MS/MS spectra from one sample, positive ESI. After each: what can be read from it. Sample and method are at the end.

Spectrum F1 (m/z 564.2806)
strong (>30%): 183.1168 [C14H15+] 253.1950 [C19H25+] 313.2160 [C21H29O2+] 357.2062 [C22H29O4+]
medium (5-30%): 95.0856 [C7H11+] 133.1011 [C10H13+] 159.1168 [C12H15+] 184.1205 185.1325 [C14H17+] 237.1640 [C18H21+] 254.1989 279.1740 [C20H23O+] 281.1902 [C20H25O+] 297.1845 [C20H25O2+] 325.1794 [C21H25O3+]
weak (<5%): 145.1011 [C11H13+] 197.1331 [C15H17+] 227.1074 251.1794 [C19H23+] 311.2000 [C21H27O2+] 314.2190 358.2100
Best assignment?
Likely formula C29H38O10 ([M+NH4]+, ion C29H42NO10+). Class: Prenol lipids. Another ion of the same compound would help confirm this. Estimated probability 0.92. It comes off at 393 s.

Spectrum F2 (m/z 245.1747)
strong (>30%): 69.0702 [C5H9+] 135.1168 [C10H15+] 153.1274 [C10H17O+ loss of C3H8O3]
medium (5-30%): 57.0340 [C3H5O+] 67.0545 [C5H7+] 70.0654 79.0543 [C6H7+] 81.0701 [C6H9+] 83.0854 [C6H11+] 93.0700 [C7H9+] 95.0855 [C7H11+] 97.0649 [C6H9O+] 103.0391 [C4H7O3+] 107.0855 [C8H11+] 109.1013 [C8H13+] 120.0808 129.0546 [C6H9O3+] 136.1205 171.1382 [C10H19O2+ loss of C3H6O2] 227.1638 [C13H23O3+ loss of H2O] 245.1746 [C13H25O4+ (precursor)]
weak (<5%): 55.0547 [C4H7+]
Identity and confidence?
Formula only (level 4): C13H24O4, [M+H]+. It comes off at 359 s.

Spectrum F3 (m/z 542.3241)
strong (>30%): 104.1070 [C5H14NO+] 184.0733 [C5H15NO4P+]
medium (5-30%): 60.0813 [C3H10N+] 86.0965 [C5H12N+] 125.0000 [C2H6O4P+] 542.3220 [C28H49NO7P+ (precursor)]
weak (<5%): 155.0105 [C3H8O5P+]
Identity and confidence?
Fragments are those of a lysophosphatidylcholine. Mass fits LPC 20:5, C28H48NO7P, as [M+H]+. It comes off at 397 s.

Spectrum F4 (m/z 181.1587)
strong (>30%): 55.0547 [C4H7+] 69.0702 [C5H9+] 81.0700 [C6H9+] 83.0856 [C6H11+ loss of C6H10O] 95.0855 [C7H11+ loss of C5H10O] 97.1012 [C7H13+ loss of C5H8O] 107.0855 [C8H11+ loss of C4H10O] 116.9719 121.1012 [C9H13+ loss of C3H8O] 163.1481 [C12H19+ loss of H2O] 181.1587 [C12H21O+ (precursor)]
medium (5-30%): 56.9653 67.0546 [C5H7+] 71.0494 [C4H7O+] 93.0699 [C7H9+ loss of C5H12O] 97.0648 [C6H9O+ loss of C6H12] 109.1012 [C8H13+ loss of C4H8O] 111.0804 [C7H11O+ loss of C5H10] 123.1168 [C9H15+ loss of C3H6O] 125.0961 [C8H13O+ loss of C4H8] 135.1169 [C10H15+ loss of C2H6O] 139.9879
Annotation?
Ion formula C12H21O+; adduct and structure open. Estimated probability 1.00. It comes off at 340 s.

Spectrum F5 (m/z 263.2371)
strong (>30%): 67.0547 [C5H7+] 81.0700 [C6H9+] 95.0855 [C7H11+] 107.0857 [C8H11+] 109.1013 [C8H13+] 135.1173 [C10H15+] 245.2267 [C18H29+ loss of H2O] 263.2368 [C18H31O+ (precursor)]
medium (5-30%): 57.0704 [C4H9+ (piece *C(C)(C)C)] 70.0653 71.0858 83.0859 [C6H11+] 84.9598 93.0699 [C7H9+] 119.0854 [C9H11+] 121.1013 [C9H13+] 123.1168 [C9H15+] 133.1010 [C10H13+] 147.1165 [C11H15+] 149.1327 [C11H17+] 161.1323 [C12H17+] 163.1478 [C12H19+]
What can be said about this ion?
C18H30O, seen as [M+H]+. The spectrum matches 2,4,6-Tri-tert-butylphenol, CC(C)(C)c1cc(C(C)(C)C)c(O)c(C(C)(C)C)c1 (MSI level 2). Belongs to Benzenoids > Benzene and substituted derivatives. It comes off at 371 s.

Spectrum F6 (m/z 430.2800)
strong (>30%): 138.0550 [C7H8NO2+]
medium (5-30%): 96.0445 [C5H6NO+] 98.0601 [C5H8NO+] 126.0550 [C6H8NO2+] 144.0655 [C6H10NO3+] 168.0656 [C8H10NO3+] 186.0762 [C8H12NO4+]
weak (<5%): 84.0444 [C4H6NO+] 108.0443 109.0286 [C6H5O2+] 204.0866
Which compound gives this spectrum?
Ion formula C22H40NO7+; adduct and structure open. Class: Organooxygen compounds. Estimated probability 0.99. It comes off at 360 s.
Candidates for C22H41NO8 [M+H-H2O]+, with the chance of each: CCCCCCCCCCCC(O)CC(=O)OC1C(O)C(CO)OC(O)C1NC(C)=O, p=0.09; something else, p=0.91

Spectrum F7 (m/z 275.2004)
strong (>30%): 275.2003 [C18H27O2+ (precursor)]
medium (5-30%): 67.0546 [C5H7+] 91.0541 [C7H7+] 99.9868 105.0698 [C8H9+] 119.0856 [C9H11+] 133.1011 [C10H13+] 145.1014 [C11H13+] 147.1168 [C11H15+] 159.1171 [C12H15+] 161.1326 [C12H17+] 171.0334 173.1326 [C13H17+] 189.0433 210.9503 257.1906 [C18H25O+ loss of H2O]
weak (<5%): 83.0857 [C6H11+] 95.0856 [C7H11+] 106.0867 131.0850 [C10H11+] 132.0476 256.2614
What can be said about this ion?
Ion formula C18H27O2+; adduct and structure open. Estimated probability 1.00. It comes off at 342 s.

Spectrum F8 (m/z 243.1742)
strong (>30%): 243.1750 [C17H23O+ (precursor)]
medium (5-30%): 57.0704 [C4H9+] 71.0493 [C4H7O+] 71.0858 [C5H11+] 95.0854 [C7H11+] 109.1011 [C8H13+] 145.1011 [C11H13+ loss of C6H10O] 157.1013 [C12H13+ loss of C5H10O] 159.1171 [C12H15+ loss of C5H8O] 183.1171 [C14H15+ loss of C3H8O] 185.1329 [C14H17+ loss of C3H6O] 199.1483 [C15H19+ loss of C2H4O] 201.1642 [C15H21+ loss of C2H2O] 202.0389 215.1790 [C16H23+ loss of CO] 225.1636 [C17H21+ loss of H2O]
weak (<5%): 81.0701 [C6H9+] 88.0758 99.0806 [C6H11O+] 131.0860 [C10H11+] 169.1013 [C13H13+ loss of C4H10O] 200.1549
Best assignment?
Ion formula C17H23O+; adduct and structure open. Estimated probability 0.99. It comes off at 406 s.

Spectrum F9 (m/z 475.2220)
strong (>30%): 70.0654 [C4H8N+] 199.1076 [C9H15N2O3+] 227.1026 [C10H15N2O4+]
medium (5-30%): 72.0810 [C4H10N+] 150.0583 [C5H12NO2S+] 201.1233 [C9H17N2O3+] 249.1266 326.1709 [C15H24N3O5+] 475.2220 [C20H35N4O7S+ (precursor)]
weak (<5%): 102.0550 104.0528 133.0316 183.1127 [C9H15N2O2+] 200.1109 228.1062 229.1187
Best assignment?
Likely formula C20H34N4O7S ([M+H]+, ion C20H35N4O7S+). Class: Polypeptides. Estimated probability 0.98. It comes off at 315 s.
Candidates for C20H34N4O7S [M+H]+, with the chance of each: CSCCC(NC(=O)C(NC(=O)C(CCC(=O)O)NC(=O)C1CCCN1)C(C)C)C(=O)O (in silico), p=0.23; something else, p=0.77

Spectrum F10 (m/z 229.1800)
strong (>30%): 57.0340 [C3H5O+] 57.0704 [C4H9+] 71.0858 [C5H11+] 81.0700 [C6H9+] 85.1013 [C6H13+] 95.0855 [C7H11+] 155.1431 [C10H19O+ loss of C3H6O2] 229.1799 [C13H25O3+ (precursor)]
medium (5-30%): 67.0546 [C5H7+] 69.0702 [C5H9+] 89.0597 103.0754 [C5H11O2+] 137.1326 [C10H17+ loss of C3H8O3] 164.9846 173.1536 [C10H21O2+ loss of C3H4O]
weak (<5%): 55.0547 [C4H7+] 72.0892 83.0856 [C6H11+] 85.0649 96.0886 117.0910 [C6H13O2+] 188.0004
Identity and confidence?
Ion formula C13H25O3+; adduct and structure open. Class: Glycerolipids. Estimated probability 1.00. It comes off at 376 s.

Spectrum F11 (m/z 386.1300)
strong (>30%): 229.1088 [C12H13N4O+] 386.1288 [C18H20N5O3S+ (precursor)]
medium (5-30%): 95.9919 131.9598 132.8978 169.0553 230.1161 [C12H14N4O+•] 231.1239 [C12H15N4O+]
weak (<5%): 51.9076
Annotation?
Likely formula C18H19N5O3S ([M+H]+, ion C18H20N5O3S+). Class: Benzene and substituted derivatives. Estimated probability 0.95. It comes off at 342 s.
Candidates for C18H19N5O3S [M+H]+, with the chance of each: Nc1ccc(S(=O)(=O)Nc2nc3ccccc3nc2N2CCOCC2)cc1, p=0.11; something else, p=0.89

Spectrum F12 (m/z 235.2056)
strong (>30%): 81.0700 [C6H9+] 95.0857 [C7H11+] 217.1958 [C16H25+ loss of H2O] 235.2055 [C16H27O+ (precursor)]
medium (5-30%): 57.0704 [C4H9+] 67.0546 [C5H7+] 71.9522 91.0538 [C7H7+] 99.0805 [C6H11O+] 99.9870 107.0857 [C8H11+] 109.1013 [C8H13+] 112.9781 119.0856 [C9H11+] 121.1011 [C9H13+] 123.1169 [C9H15+] 130.9891 133.1011 [C10H13+] 135.1168 [C10H15+] 137.1326 [C10H17+ loss of C6H10O] 147.1170 [C11H15+ loss of C5H12O] 151.1483 [C11H19+ loss of C5H8O]
What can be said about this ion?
Ion formula C16H27O+; adduct and structure open. Estimated probability 0.99. It comes off at 392 s.

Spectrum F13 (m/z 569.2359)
strong (>30%): 439.2091 [C24H32NaO6+] 569.2358 [C29H38NaO10+ (precursor)]
medium (5-30%): 125.0208 [C4H6NaO3+] 335.1987 [C21H28NaO2+] 379.1881 [C22H28NaO4+] 440.2128 509.2138 [C27H34NaO8+ loss of C2H4O2]
weak (<5%): 380.1910
Identity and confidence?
Likely formula C29H38O10 ([M+Na]+, ion C29H38NaO10+). Class: Prenol lipids. Estimated probability 0.99. It comes off at 393 s.

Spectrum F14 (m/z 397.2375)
strong (>30%): 153.0547 [C8H9O3+] 195.1015 [C11H15O3+] 211.0966 [C11H15O4+] 211.1481 [C16H19+] 221.1326 [C17H17+] 223.1483 [C17H19+] 347.2006 [C24H27O2+ loss of CH6O2] 365.2112 [C24H29O3+ loss of CH4O]
medium (5-30%): 125.0597 [C7H9O2+] 151.0391 [C8H7O3+] 165.0910 [C10H13O2+] 171.1169 [C13H15+] 173.1325 [C13H17+] 183.1170 [C14H15+] 185.1325 [C14H17+] 187.1479 [C14H19+] 201.1277 [C14H17O+] 213.1644 [C16H21+] 225.1122 [C12H17O4+] 337.2157 [C23H29O2+ loss of C2H4O2] 366.2151 397.2380 [C25H33O4+ (precursor)]
Which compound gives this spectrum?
Ion formula C25H33O4+; adduct and structure open. Estimated probability 0.93. It comes off at 375 s.

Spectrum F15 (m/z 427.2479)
strong (>30%): 151.0390 [C8H7O3+] 169.0496 [C8H9O4+] 225.1638 [C17H21+] 243.1743 [C17H23O+]
medium (5-30%): 95.0855 [C7H11+] 119.0855 [C9H11+] 145.1011 [C11H13+] 159.1169 [C12H15+] 171.1168 [C13H15+] 173.1324 [C13H17+] 175.1481 [C13H19+] 183.0652 [C9H11O4+] 183.1167 [C14H15+] 185.1325 [C14H17+] 199.1482 [C15H19+] 201.1636 [C15H21+] 215.1795 [C16H23+] 244.1781 367.2269 [C24H31O3+ loss of C2H4O2] 377.2112 [C25H29O3+ loss of CH6O2] 395.2216 [C25H31O4+ loss of CH4O] 427.2482 [C26H35O5+ (precursor)]
Annotation?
Ion formula C26H35O5+; adduct and structure open. Estimated probability 0.99. It comes off at 405 s.

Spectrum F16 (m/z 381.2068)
strong (>30%): 83.0129 [C4H3O2+] 177.0912 [C11H13O2+] 203.1068 [C13H15O2+] 205.1222 [C13H17O2+] 217.1227 [C14H17O2+] 279.1740 [C20H23O+] 335.2007 [C23H27O2+ loss of CH2O2] 363.1956 [C24H27O3+ loss of H2O] 381.2047 [C24H29O4+ (precursor)]
medium (5-30%): 107.0856 [C8H11+] 110.0711 119.0856 [C9H11+] 121.1014 [C9H13+] 133.1012 [C10H13+] 159.1173 [C12H15+] 161.1323 [C12H17+] 163.0755 [C10H11O2+] 171.1167 [C13H15+] 189.1277 [C13H17O+] 325.1806 [C21H25O3+ loss of C3H4O] 337.2151 [C23H29O2+ loss of CO2] 353.2127 [C23H29O3+ loss of CO]
Identity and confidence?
Ion formula C24H29O4+; adduct and structure open. Estimated probability 1.00. It comes off at 374 s.

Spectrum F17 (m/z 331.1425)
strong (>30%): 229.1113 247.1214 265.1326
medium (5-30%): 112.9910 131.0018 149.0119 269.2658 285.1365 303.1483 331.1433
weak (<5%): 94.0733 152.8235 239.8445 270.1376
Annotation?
Unknown. It comes off at 378 s.

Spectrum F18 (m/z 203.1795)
strong (>30%): 133.1011 [C10H13+ loss of C5H10] 147.1167 [C11H15+ loss of C4H8] 203.1795 [C15H23+ (precursor)]
medium (5-30%): 69.0703 [C5H9+] 81.0701 [C6H9+] 91.0541 [C7H7+] 93.0700 [C7H9+] 95.0855 [C7H11+] 105.0700 [C8H9+ loss of C7H14] 107.0856 [C8H11+ loss of C7H12] 109.1012 [C8H13+ loss of C7H10] 111.9683 119.0856 [C9H11+ loss of C6H12] 121.1012 [C9H13+ loss of C6H10] 123.1166 [C9H15+ loss of C6H8] 161.1329 [C12H17+ loss of C3H6] 175.1478 [C13H19+ loss of C2H4]
weak (<5%): 67.0546 [C5H7+] 83.0855 [C6H11+] 121.9566 135.1170 [C10H15+ loss of C5H8] 160.1248
What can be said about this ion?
Ion formula C15H23+; adduct and structure open. Estimated probability 1.00. It comes off at 407 s.

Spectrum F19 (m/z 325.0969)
strong (>30%): 122.0603 [C7H8NO+] 156.0768 [C6H10N3O2+] 170.0272 [C7H8NO2S+] 325.0963 [C13H17N4O4S+ (precursor)]
medium (5-30%): 70.0653 [C4H8N+] 82.0652 [C5H8N+] 86.0966 [C5H12N+] 106.0652 [C7H8N+] 110.0711 [C5H8N3+] 196.8771 218.0226 [C6H8N3O4S+] 227.1024 [C10H15N2O4+ loss of C3H2N2S] 256.1078 259.1184 [C13H15N4O2+ loss of H2O2S]
weak (<5%): 59.0406 83.9242 110.0602 [C6H8NO+] 199.1080 [C9H15N2O3+]
What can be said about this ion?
Likely formula C13H16N4O4S ([M+H]+, ion C13H17N4O4S+). Class: Benzene and substituted derivatives. Estimated probability 0.97. It comes off at 327 s.
Candidates for C13H16N4O4S [M+H]+, with the chance of each: CNc1ccc(S(=O)(=O)Nc2cc(OC)nc(OC)n2)cc1 (in silico), p=0.15; something else, p=0.85

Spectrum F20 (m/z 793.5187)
strong (>30%): 70.0654 [C4H8N+] 86.0965 [C5H12N+] 147.0764 [C5H11N2O3+] 183.1492 [C10H19N2O+] 211.1442 [C11H19N2O2+]
medium (5-30%): 130.0499 [C5H8NO3+] 212.1475 260.1603 [C11H22N3O4+] 306.2173 [C17H28N3O2+] 324.2281 [C17H30N3O3+] 470.2975 [C22H40N5O6+]
weak (<5%): 98.0601 126.0550 184.1529 199.1805 243.1337 [C11H19N2O4+] 251.2116 [C15H27N2O+] 278.2229 279.2060 308.1965 421.2809 534.3643
Annotation?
Likely formula C39H68N8O9 ([M+H]+, ion C39H69N8O9+). Class: Polypeptides. Estimated probability 0.93. It comes off at 291 s.

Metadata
Source: Escherichia coli
Mass spectrometer: Q Exactive
Preparation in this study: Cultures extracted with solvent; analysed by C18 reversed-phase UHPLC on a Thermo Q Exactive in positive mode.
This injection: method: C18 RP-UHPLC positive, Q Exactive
Data set: cheese cultures - Jan 2018
